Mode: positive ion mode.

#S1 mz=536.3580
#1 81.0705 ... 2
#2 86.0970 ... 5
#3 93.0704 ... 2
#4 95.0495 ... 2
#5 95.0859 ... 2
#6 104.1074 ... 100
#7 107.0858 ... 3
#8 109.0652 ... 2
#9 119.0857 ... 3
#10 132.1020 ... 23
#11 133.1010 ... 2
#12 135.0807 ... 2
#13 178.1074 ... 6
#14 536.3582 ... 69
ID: Ion formula C30H50NO7+; adduct and structure open. Estimated probability 0.99. Observed at 589 s.
Fragment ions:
86.0970: C5H12N+
104.1074: C5H14NO+
132.1020: C6H14NO2+
178.1074: C7H16NO4+
536.3582: C30H50NO7+ precursor

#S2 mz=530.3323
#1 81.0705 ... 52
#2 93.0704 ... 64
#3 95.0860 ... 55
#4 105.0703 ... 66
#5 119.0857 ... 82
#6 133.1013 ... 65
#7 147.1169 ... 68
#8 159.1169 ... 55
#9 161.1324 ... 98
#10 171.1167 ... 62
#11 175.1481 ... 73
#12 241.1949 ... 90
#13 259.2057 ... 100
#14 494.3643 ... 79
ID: Ion C27H48NO9+, likely [M+NH4]+ of C27H44O9; structure open. Estimated probability 0.96. Observed at 591 s.
Fragment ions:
81.0705: C6H9+
93.0704: C7H9+
95.0860: C7H11+
105.0703: C8H9+
119.0857: C9H11+
133.1013: C10H13+
147.1169: C11H15+
159.1169: C12H15+
161.1324: C12H17+
171.1167: C13H15+
175.1481: C13H19+
241.1949: C18H25+
259.2057: C18H27O+

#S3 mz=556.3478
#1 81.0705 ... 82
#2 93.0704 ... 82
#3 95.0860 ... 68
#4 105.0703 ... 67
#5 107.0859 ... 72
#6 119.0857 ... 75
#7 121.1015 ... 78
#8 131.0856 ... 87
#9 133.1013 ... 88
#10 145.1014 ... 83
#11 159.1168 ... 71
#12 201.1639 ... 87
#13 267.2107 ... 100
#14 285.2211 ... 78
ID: Ion C29H50NO9+, likely [M+NH4]+ of C29H46O9; structure open. Estimated probability 0.90. Observed at 605 s.
Fragment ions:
81.0705: C6H9+
93.0704: C7H9+
95.0860: C7H11+
105.0703: C8H9+
107.0859: C8H11+
119.0857: C9H11+
121.1015: C9H13+
131.0856: C10H11+
133.1013: C10H13+
145.1014: C11H13+
159.1168: C12H15+
201.1639: C15H21+
267.2107: C20H27+

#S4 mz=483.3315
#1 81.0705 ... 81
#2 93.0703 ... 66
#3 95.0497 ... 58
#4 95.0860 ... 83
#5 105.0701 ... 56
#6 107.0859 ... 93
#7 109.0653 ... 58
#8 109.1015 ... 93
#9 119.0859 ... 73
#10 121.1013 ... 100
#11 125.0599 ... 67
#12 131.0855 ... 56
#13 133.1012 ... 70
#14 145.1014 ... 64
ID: Ion C27H47O7+, likely [M+H]+ of C27H46O7; structure open. Estimated probability 0.85. Observed at 611 s.
Fragment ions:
81.0705: C6H9+
93.0703: C7H9+
95.0497: C6H7O+
95.0860: C7H11+
105.0701: C8H9+
107.0859: C8H11+
109.0653: C7H9O+
109.1015: C8H13+
119.0859: C9H11+
121.1013: C9H13+
125.0599: C7H9O2+
131.0855: C10H11+
133.1012: C10H13+
145.1014: C11H13+

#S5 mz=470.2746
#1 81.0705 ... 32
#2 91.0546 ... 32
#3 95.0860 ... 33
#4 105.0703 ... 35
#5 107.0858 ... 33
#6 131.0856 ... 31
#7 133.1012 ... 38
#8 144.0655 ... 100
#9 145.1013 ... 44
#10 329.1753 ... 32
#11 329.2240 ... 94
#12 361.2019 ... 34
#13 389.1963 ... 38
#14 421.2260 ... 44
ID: Ion formula C24H40NO8+; adduct and structure open. Estimated probability 0.99. Observed at 611 s.
Fragment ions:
81.0705: C6H9+
91.0546: C7H7+
95.0860: C7H11+
105.0703: C8H9+
107.0858: C8H11+
131.0856: C10H11+
133.1012: C10H13+
145.1013: C11H13+
361.2019: C21H29O5+
389.1963: C22H29O6+ (loss of C2H11NO2)

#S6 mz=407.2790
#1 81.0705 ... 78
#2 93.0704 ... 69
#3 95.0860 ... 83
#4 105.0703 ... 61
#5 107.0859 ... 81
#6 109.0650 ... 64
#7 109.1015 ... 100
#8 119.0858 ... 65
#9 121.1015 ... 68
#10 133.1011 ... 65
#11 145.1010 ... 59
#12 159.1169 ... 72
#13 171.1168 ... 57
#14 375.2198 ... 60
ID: Ion C24H39O5+, likely [M+H]+ of C24H38O5; structure open. Estimated probability 0.81. Observed at 614 s.
Fragment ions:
81.0705: C6H9+
93.0704: C7H9+
95.0860: C7H11+
105.0703: C8H9+
107.0859: C8H11+
109.0650: C7H9O+
109.1015: C8H13+
119.0858: C9H11+
121.1015: C9H13+
133.1011: C10H13+
145.1010: C11H13+
159.1169: C12H15+
171.1168: C13H15+

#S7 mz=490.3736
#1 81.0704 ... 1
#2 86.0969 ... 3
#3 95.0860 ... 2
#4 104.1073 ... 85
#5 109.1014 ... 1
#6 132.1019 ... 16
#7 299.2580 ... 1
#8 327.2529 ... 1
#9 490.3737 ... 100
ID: Ion formula C26H52NO7+; adduct and structure open. Estimated probability 0.99. Observed at 618 s.
Fragment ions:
104.1073: C5H14NO+
132.1019: C6H14NO2+
490.3737: C26H52NO7+ precursor

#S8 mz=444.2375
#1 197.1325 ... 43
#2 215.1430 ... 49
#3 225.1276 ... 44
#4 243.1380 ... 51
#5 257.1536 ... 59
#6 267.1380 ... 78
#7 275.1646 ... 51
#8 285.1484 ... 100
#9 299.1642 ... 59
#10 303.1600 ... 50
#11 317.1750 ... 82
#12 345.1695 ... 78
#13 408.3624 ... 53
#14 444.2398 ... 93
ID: Ion formula C25H34NO6+; adduct and structure open. Estimated probability 0.97. Observed at 626 s.
Fragment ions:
197.1325: C15H17+
215.1430: C15H19O+
225.1276: C16H17O+
243.1380: C16H19O2+
257.1536: C17H21O2+
267.1380: C18H19O2+
275.1646: C17H23O3+
285.1484: C18H21O3+
299.1642: C19H23O3+
303.1600: C18H23O4+
317.1750: C19H25O4+
444.2398: C25H34NO6+ precursor

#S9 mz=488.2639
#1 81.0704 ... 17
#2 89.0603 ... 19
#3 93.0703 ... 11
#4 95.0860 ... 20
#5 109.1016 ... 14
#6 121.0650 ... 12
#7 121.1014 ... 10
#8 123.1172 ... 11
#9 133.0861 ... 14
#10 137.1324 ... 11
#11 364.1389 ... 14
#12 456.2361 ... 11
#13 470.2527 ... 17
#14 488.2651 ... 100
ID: Precursor ion composition C27H38NO7+; no structure assigned. Observed at 627 s.
Fragment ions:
81.0704: C6H9+
93.0703: C7H9+
95.0860: C7H11+
109.1016: C8H13+
121.0650: C8H9O+
121.1014: C9H13+
123.1172: C9H15+
137.1324: C10H17+
488.2651: C27H38NO7+ precursor

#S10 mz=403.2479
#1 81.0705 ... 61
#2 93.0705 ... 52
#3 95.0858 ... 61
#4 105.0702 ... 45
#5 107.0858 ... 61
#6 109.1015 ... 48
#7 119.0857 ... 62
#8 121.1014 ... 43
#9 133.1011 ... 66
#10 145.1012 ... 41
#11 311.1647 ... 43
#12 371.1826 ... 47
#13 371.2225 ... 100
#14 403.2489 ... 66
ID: Ion formula C24H35O5+; adduct and structure open. Estimated probability 1.00. Observed at 629 s.
Fragment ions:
81.0705: C6H9+
93.0705: C7H9+
95.0858: C7H11+
105.0702: C8H9+
107.0858: C8H11+
109.1015: C8H13+
119.0857: C9H11+
121.1014: C9H13+
133.1011: C10H13+
145.1012: C11H13+
371.2225: C23H31O4+ (loss of CH4O)
403.2489: C24H35O5+ precursor

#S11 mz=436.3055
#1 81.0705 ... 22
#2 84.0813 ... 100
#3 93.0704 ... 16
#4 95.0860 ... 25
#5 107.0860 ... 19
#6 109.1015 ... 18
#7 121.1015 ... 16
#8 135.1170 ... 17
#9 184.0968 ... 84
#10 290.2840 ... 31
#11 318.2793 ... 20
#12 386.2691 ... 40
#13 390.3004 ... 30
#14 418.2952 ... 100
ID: Ion formula C25H42NO5+; adduct and structure open. Estimated probability 0.99. Observed at 644 s.
Fragment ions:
81.0705: C6H9+
84.0813: C5H10N+
93.0704: C7H9+
95.0860: C7H11+
107.0860: C8H11+
109.1015: C8H13+
121.1015: C9H13+
135.1170: C10H15+
184.0968: C9H14NO3+
318.2793: C21H36NO+
386.2691: C24H36NO3+ (loss of CH6O2)
390.3004: C24H40NO3+ (loss of CH2O2)
418.2952: C25H40NO4+ (loss of H2O)

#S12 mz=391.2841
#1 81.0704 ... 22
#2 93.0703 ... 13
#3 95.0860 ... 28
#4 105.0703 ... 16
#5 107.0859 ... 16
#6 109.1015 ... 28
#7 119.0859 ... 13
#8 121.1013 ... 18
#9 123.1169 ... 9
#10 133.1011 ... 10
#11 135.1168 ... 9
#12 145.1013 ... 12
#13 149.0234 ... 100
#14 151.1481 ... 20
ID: Ion formula C24H39O4+; adduct and structure open. Estimated probability 0.99. Observed at 647 s.
Fragment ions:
81.0704: C6H9+
93.0703: C7H9+
95.0860: C7H11+
105.0703: C8H9+
107.0859: C8H11+
109.1015: C8H13+
119.0859: C9H11+
121.1013: C9H13+
123.1169: C9H15+
133.1011: C10H13+
135.1168: C10H15+
145.1013: C11H13+
149.0234: C8H5O3+
151.1481: C11H19+

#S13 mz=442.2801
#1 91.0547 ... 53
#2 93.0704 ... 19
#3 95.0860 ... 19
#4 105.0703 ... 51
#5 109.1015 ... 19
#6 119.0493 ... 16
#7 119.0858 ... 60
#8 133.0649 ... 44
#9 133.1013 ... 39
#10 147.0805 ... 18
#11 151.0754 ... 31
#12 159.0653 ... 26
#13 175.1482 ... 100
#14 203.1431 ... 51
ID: Ion C23H40NO7+, likely [M+NH4]+ of C23H36O7; structure open. Estimated probability 0.95. Observed at 648 s.
Fragment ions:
91.0547: C7H7+
93.0704: C7H9+
95.0860: C7H11+
105.0703: C8H9+
109.1015: C8H13+
119.0493: C8H7O+
119.0858: C9H11+
133.0649: C9H9O+
133.1013: C10H13+
147.0805: C10H11O+
151.0754: C9H11O2+
159.0653: C7H11O4+
175.1482: C13H19+
203.1431: C14H19O+

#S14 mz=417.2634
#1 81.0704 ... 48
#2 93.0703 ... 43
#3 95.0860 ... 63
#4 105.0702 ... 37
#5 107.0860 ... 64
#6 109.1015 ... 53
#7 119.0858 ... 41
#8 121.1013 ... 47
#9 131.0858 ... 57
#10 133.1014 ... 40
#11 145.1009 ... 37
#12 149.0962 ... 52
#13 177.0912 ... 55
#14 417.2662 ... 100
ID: Ion formula C25H37O5+; adduct and structure open. Estimated probability 1.00. Observed at 648 s.
Fragment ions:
81.0704: C6H9+
93.0703: C7H9+
95.0860: C7H11+
105.0702: C8H9+
107.0860: C8H11+
109.1015: C8H13+
119.0858: C9H11+
121.1013: C9H13+
131.0858: C10H11+
133.1014: C10H13+
145.1009: C11H13+
149.0962: C10H13O+
177.0912: C11H13O2+
417.2662: C25H37O5+ precursor

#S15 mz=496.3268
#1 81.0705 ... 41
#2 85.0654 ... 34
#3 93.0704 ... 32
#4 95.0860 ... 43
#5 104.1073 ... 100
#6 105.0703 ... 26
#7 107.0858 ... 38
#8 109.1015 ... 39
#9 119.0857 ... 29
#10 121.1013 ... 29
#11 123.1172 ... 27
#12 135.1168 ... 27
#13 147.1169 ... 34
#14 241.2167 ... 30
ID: Best ion formula, uncertain: C27H46NO7+. Estimated probability 0.84. Observed at 648 s.
Fragment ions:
81.0705: C6H9+
85.0654: C5H9O+
93.0704: C7H9+
95.0860: C7H11+
104.1073: C5H14NO+
105.0703: C8H9+
107.0858: C8H11+
109.1015: C8H13+
119.0857: C9H11+
121.1013: C9H13+
123.1172: C9H15+
135.1168: C10H15+
147.1169: C11H15+
241.2167: C15H29O2+

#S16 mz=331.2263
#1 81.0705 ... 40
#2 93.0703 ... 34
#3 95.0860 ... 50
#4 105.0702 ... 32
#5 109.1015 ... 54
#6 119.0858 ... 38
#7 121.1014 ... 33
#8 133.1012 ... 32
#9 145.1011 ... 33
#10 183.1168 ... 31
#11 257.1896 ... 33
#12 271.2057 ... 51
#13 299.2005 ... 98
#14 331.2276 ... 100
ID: Ion formula C21H31O3+; adduct and structure open. Estimated probability 1.00. Observed at 649 s.
Fragment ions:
81.0705: C6H9+
93.0703: C7H9+
95.0860: C7H11+
105.0702: C8H9+
109.1015: C8H13+
119.0858: C9H11+
121.1014: C9H13+
133.1012: C10H13+
145.1011: C11H13+
183.1168: C14H15+
271.2057: C19H27O+ (loss of C2H4O2)
299.2005: C20H27O2+ (loss of CH4O)
331.2276: C21H31O3+ precursor

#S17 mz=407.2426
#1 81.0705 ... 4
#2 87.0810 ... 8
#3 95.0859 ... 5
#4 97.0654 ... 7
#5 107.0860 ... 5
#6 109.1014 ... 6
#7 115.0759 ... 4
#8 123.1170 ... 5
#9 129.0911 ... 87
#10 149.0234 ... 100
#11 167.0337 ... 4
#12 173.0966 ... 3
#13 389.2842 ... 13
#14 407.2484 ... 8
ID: Ion C23H35O6+, likely [M+H]+ of C23H34O6; structure open. Estimated probability 0.90. Observed at 660 s.
Fragment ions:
87.0810: C5H11O+
95.0859: C7H11+
97.0654: C6H9O+
107.0860: C8H11+
109.1014: C8H13+
123.1170: C9H15+
129.0911: C7H13O2+
149.0234: C8H5O3+
407.2484: C23H35O6+ precursor

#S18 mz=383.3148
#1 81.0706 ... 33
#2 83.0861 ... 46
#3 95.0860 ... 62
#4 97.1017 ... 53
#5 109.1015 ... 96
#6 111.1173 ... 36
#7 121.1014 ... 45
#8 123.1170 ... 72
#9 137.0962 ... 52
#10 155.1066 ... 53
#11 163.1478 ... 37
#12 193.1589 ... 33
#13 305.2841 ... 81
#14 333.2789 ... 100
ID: Ion C23H43O4+, likely [M+H]+ of C23H42O4; structure open. Estimated probability 0.92. Observed at 666 s.
Fragment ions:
81.0706: C6H9+
83.0861: C6H11+
95.0860: C7H11+
97.1017: C7H13+
109.1015: C8H13+
111.1173: C8H15+
121.1014: C9H13+
123.1170: C9H15+
137.0962: C9H13O+
155.1066: C9H15O2+
163.1478: C12H19+
193.1589: C13H21O+
305.2841: C21H37O+ (loss of C2H6O3)
333.2789: C22H37O2+ (loss of CH6O2)

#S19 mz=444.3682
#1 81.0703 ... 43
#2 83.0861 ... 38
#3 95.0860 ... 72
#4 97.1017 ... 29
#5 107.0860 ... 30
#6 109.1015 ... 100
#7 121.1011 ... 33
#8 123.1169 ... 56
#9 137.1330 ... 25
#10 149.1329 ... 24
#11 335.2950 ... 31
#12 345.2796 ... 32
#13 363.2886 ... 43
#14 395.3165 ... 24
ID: Ion formula C25H50NO5+; adduct and structure open. Estimated probability 1.00. Observed at 672 s.
Fragment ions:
81.0703: C6H9+
83.0861: C6H11+
95.0860: C7H11+
97.1017: C7H13+
107.0860: C8H11+
109.1015: C8H13+
121.1011: C9H13+
123.1169: C9H15+
137.1330: C10H17+
149.1329: C11H17+
335.2950: C22H39O2+
345.2796: C23H37O2+ (loss of C2H13NO3)
395.3165: C24H43O4+ (loss of CH7NO)

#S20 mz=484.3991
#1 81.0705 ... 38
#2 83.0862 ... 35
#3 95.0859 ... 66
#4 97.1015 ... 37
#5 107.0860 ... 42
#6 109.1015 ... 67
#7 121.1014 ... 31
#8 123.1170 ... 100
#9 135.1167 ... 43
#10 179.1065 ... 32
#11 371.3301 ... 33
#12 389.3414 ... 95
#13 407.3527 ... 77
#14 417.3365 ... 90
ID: Ion C28H54NO5+, likely [M+NH4]+ of C28H50O5; structure open. Estimated probability 0.95. Observed at 673 s.
Fragment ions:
81.0705: C6H9+
83.0862: C6H11+
95.0859: C7H11+
97.1015: C7H13+
107.0860: C8H11+
109.1015: C8H13+
121.1014: C9H13+
123.1170: C9H15+
135.1167: C10H15+
179.1065: C11H15O2+
389.3414: C26H45O2+ (loss of C2H9NO3)
407.3527: C26H47O3+ (loss of C2H7NO2)
417.3365: C27H45O3+ (loss of CH9NO2)

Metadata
Source given for the study: environmental samples
Mass spectrometer: Q Exactive
Preparation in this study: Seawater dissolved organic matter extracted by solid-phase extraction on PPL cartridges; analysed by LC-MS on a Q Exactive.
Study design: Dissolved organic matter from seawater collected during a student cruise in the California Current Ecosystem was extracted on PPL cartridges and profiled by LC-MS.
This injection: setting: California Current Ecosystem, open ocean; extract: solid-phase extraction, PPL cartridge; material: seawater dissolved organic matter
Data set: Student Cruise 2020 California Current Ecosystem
